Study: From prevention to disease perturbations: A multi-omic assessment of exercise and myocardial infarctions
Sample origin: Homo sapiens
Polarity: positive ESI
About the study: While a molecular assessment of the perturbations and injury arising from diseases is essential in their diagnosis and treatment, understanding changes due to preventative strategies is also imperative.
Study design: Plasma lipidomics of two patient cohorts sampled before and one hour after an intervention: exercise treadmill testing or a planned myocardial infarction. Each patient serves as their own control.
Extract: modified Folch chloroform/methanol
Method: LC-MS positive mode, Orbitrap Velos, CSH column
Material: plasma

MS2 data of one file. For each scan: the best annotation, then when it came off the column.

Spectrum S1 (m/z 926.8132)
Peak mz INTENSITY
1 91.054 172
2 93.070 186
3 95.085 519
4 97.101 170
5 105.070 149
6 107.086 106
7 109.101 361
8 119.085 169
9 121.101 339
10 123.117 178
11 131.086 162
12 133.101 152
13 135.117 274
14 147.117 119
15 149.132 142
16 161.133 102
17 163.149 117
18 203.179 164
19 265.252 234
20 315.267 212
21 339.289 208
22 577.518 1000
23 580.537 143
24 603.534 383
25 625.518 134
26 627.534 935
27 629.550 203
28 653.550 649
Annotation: Level 3: TG 56:5 | C59H104O6 | [M+NH4]+. Eluted at 27.7 min.
Assigned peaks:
91.054 C7H7+
93.070 C7H9+
95.085 C7H11+
97.101 C7H13+
105.070 C8H9+
107.086 C8H11+
109.101 C8H13+
119.085 C9H11+
121.101 C9H13+
123.117 C9H15+
131.086 C10H11+
133.101 C10H13+
135.117 C10H15+
147.117 C11H15+
149.132 C11H17+
161.133 C12H17+
163.149 C12H19+
203.179 C15H23+
265.252 C18H33O+
339.289 C21H39O3+
577.518 C37H69O4+
603.534 C39H71O4+
625.518 C41H69O4+
627.534 C41H71O4+
629.550 C41H73O4+
653.550 C43H73O4+

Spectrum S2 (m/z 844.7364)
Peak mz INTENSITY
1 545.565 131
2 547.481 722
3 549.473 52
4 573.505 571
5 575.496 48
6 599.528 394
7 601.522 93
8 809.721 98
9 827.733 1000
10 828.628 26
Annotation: The ion is C53H98NO6+. Likely class: Glycerolipids. Eluted at 26.6 min.
Assigned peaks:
545.565 C38H73O+
599.528 C39H69NO3+•
827.733 C53H97NO5+•

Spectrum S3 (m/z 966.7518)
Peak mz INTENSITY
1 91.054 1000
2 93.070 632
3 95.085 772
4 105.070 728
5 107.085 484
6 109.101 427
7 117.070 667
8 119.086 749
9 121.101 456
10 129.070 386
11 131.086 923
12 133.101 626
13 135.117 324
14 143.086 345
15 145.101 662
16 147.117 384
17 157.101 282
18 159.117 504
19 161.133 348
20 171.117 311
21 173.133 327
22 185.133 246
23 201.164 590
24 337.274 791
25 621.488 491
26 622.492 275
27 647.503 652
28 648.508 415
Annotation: C63H100NO6+; most likely C63H96O6 as [M+NH4]+. No structure assigned. Eluted at 25.7 min.
Assigned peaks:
91.054 C7H7+
93.070 C7H9+
95.085 C7H11+
105.070 C8H9+
107.085 C8H11+
109.101 C8H13+
117.070 C9H9+
119.086 C9H11+
121.101 C9H13+
129.070 C10H9+
131.086 C10H11+
133.101 C10H13+
135.117 C10H15+
143.086 C11H11+
145.101 C11H13+
147.117 C11H15+
157.101 C12H13+
159.117 C12H15+
161.133 C12H17+
171.117 C13H15+
173.133 C13H17+
185.133 C14H17+
201.164 C15H21+
337.274 C21H37O3+
621.488 C41H65O4+
647.503 C43H67O4+

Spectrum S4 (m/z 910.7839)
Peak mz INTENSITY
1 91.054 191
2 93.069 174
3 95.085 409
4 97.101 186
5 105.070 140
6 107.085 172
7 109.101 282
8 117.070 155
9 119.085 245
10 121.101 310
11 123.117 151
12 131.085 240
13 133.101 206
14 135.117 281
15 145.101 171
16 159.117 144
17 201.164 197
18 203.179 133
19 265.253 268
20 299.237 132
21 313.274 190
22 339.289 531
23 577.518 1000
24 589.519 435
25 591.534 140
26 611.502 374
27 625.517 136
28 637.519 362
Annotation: Lipid: TG 55:6 (C58H100O6, [M+NH4]+). Sum composition; the individual chains are not resolved. Eluted at 27.2 min.
Assigned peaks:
91.054 C7H7+
93.069 C7H9+
95.085 C7H11+
97.101 C7H13+
105.070 C8H9+
107.085 C8H11+
109.101 C8H13+
117.070 C9H9+
119.085 C9H11+
121.101 C9H13+
123.117 C9H15+
131.085 C10H11+
133.101 C10H13+
135.117 C10H15+
145.101 C11H13+
159.117 C12H15+
201.164 C15H21+
203.179 C15H23+
265.253 C18H33O+
299.237 C21H31O+
313.274 C19H37O3+
339.289 C21H39O3+
577.518 C37H69O4+
589.519 C38H69O4+
591.534 C38H71O4+
611.502 C40H67O4+
637.519 C42H69O4+

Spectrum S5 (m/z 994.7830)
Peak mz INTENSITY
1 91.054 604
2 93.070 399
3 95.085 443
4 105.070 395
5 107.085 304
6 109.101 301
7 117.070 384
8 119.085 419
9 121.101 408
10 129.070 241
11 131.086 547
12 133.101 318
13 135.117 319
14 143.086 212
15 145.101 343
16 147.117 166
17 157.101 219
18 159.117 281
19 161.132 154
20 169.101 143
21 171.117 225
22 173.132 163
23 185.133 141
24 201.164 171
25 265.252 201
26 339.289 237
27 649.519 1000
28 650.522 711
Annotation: Lipid: TG 62:13 (C65H100O6, [M+NH4]+). Eluted at 26.4 min.
Assigned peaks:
91.054 C7H7+
93.070 C7H9+
95.085 C7H11+
105.070 C8H9+
107.085 C8H11+
109.101 C8H13+
117.070 C9H9+
119.085 C9H11+
121.101 C9H13+
129.070 C10H9+
131.086 C10H11+
133.101 C10H13+
135.117 C10H15+
143.086 C11H11+
145.101 C11H13+
147.117 C11H15+
157.101 C12H13+
159.117 C12H15+
161.132 C12H17+
169.101 C13H13+
171.117 C13H15+
173.132 C13H17+
185.133 C14H17+
201.164 C15H21+
265.252 C18H33O+
339.289 C21H39O3+
649.519 C43H69O4+

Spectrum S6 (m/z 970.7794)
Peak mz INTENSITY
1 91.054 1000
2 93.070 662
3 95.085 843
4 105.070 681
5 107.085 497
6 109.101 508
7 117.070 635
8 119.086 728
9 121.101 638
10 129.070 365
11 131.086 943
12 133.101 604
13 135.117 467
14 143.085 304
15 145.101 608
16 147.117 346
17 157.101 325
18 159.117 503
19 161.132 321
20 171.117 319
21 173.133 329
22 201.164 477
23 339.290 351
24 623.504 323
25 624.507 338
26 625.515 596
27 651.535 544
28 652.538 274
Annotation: Tentative composition C63H104NO6+. Eluted at 26.4 min.
Assigned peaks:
91.054 C7H7+
93.070 C7H9+
95.085 C7H11+
105.070 C8H9+
107.085 C8H11+
109.101 C8H13+
117.070 C9H9+
119.086 C9H11+
121.101 C9H13+
129.070 C10H9+
131.086 C10H11+
133.101 C10H13+
135.117 C10H15+
143.085 C11H11+
145.101 C11H13+
147.117 C11H15+
157.101 C12H13+
159.117 C12H15+
161.132 C12H17+
171.117 C13H15+
173.133 C13H17+
201.164 C15H21+
339.290 C21H39O3+
623.504 C41H67O4+
651.535 C43H71O4+

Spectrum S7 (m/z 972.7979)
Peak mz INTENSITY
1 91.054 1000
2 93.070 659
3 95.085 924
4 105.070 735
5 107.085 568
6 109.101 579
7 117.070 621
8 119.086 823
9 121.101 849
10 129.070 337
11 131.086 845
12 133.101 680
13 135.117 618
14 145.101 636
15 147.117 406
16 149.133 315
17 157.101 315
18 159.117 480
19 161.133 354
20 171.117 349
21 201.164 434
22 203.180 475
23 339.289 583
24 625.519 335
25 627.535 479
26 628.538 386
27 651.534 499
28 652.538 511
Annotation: Lipid: TG 60:10 (C63H102O6, [M+NH4]+). Eluted at 26.9 min.
Assigned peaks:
91.054 C7H7+
93.070 C7H9+
95.085 C7H11+
105.070 C8H9+
107.085 C8H11+
109.101 C8H13+
117.070 C9H9+
119.086 C9H11+
121.101 C9H13+
129.070 C10H9+
131.086 C10H11+
133.101 C10H13+
135.117 C10H15+
145.101 C11H13+
147.117 C11H15+
149.133 C11H17+
157.101 C12H13+
159.117 C12H15+
161.133 C12H17+
171.117 C13H15+
201.164 C15H21+
203.180 C15H23+
339.289 C21H39O3+
625.519 C41H69O4+
627.535 C41H71O4+
651.534 C43H71O4+
